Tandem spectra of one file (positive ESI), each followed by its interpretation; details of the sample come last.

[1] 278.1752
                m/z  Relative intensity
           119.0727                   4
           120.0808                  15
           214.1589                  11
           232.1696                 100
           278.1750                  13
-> C16H24NO3+; most likely C16H23NO3 as [M+H]+. No structure assigned. Estimated probability 1.00. tR 3.6 min.
Fragment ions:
  278.1750 precursor
  232.1696 C15H22NO+
  214.1589 C15H20N+
  120.0808 C8H10N+
Chance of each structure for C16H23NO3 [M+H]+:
  CCCCCC(=O)CNC(Cc1ccccc1)C(=O)O (in silico): 0.18
  other: 0.82

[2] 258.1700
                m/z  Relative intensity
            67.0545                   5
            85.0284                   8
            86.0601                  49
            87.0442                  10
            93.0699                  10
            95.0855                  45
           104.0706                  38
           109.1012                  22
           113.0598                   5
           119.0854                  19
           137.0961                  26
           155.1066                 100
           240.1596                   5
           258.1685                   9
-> C13H24NO4+; most likely C13H23NO4 as [M+H]+. No structure assigned. Estimated probability 0.88. tR 3.7 min.
Fragment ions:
  258.1685 precursor
  240.1596 C13H22NO3+
  155.1066 C9H15O2+
  137.0961 C9H13O+
  119.0854 C9H11+
  113.0598 C6H9O2+
  109.1012 C8H13+
  104.0706 C4H10NO2+
  95.0855 C7H11+
  93.0699 C7H9+
  87.0442 C4H7O2+
  86.0601 C4H8NO+
  85.0284 C4H5O2+
  67.0545 C5H7+

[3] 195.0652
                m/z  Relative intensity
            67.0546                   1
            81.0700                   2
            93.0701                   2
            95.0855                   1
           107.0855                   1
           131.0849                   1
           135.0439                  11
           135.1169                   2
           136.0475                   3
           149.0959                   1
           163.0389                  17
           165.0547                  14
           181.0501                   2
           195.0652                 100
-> Ion formula C10H11O4+; adduct and structure open. Estimated probability 1.00. tR 3.6 min.
Fragment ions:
  195.0652 precursor
  181.0501 C9H9O4+
  165.0547 C9H9O3+
  163.0389 C9H7O3+
  135.0439 C8H7O2+
  107.0855 C8H11+
  95.0855 C7H11+
  93.0701 C7H9+
  81.0700 C6H9+
  67.0546 C5H7+

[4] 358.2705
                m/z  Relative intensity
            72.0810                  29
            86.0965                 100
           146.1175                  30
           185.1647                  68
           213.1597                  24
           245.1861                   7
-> C18H36N3O4+; most likely C18H35N3O4 as [M+H]+. No structure assigned. Class: Polypeptides. Estimated probability 0.99. tR 3.5 min.
Fragment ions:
  245.1861 C12H25N2O3+
  213.1597 C11H21N2O2+
  185.1647 C10H21N2O+
  146.1175 C7H16NO2+
  86.0965 C5H12N+
  72.0810 C4H10N+

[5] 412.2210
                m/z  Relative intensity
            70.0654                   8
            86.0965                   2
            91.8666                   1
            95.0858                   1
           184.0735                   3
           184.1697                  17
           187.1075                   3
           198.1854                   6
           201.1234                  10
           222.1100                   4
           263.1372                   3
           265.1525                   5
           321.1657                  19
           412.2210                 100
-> C21H31N3NaO4+; most likely C21H31N3O4 as [M+Na]+. No structure assigned. This ion alone may not settle the call. Estimated probability 0.92. tR 3.6 min.
Fragment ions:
  412.2210 precursor
  321.1657 C14H24N3NaO4+•
  265.1525 C12H22N2NaO3+
  263.1372 C12H20N2NaO3+
  222.1100 C10H17NNaO3+
  201.1234 C9H17N2O3+
  198.1854 C12H24NO+
  187.1075 C8H15N2O3+
  184.1697 C11H22NO+
  184.0735 C10H11NNaO+
  95.0858 C7H11+
  86.0965 C5H12N+
  70.0654 C4H8N+

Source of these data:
Source given for the study: environmental samples
Acquired on: Q Exactive
Preparation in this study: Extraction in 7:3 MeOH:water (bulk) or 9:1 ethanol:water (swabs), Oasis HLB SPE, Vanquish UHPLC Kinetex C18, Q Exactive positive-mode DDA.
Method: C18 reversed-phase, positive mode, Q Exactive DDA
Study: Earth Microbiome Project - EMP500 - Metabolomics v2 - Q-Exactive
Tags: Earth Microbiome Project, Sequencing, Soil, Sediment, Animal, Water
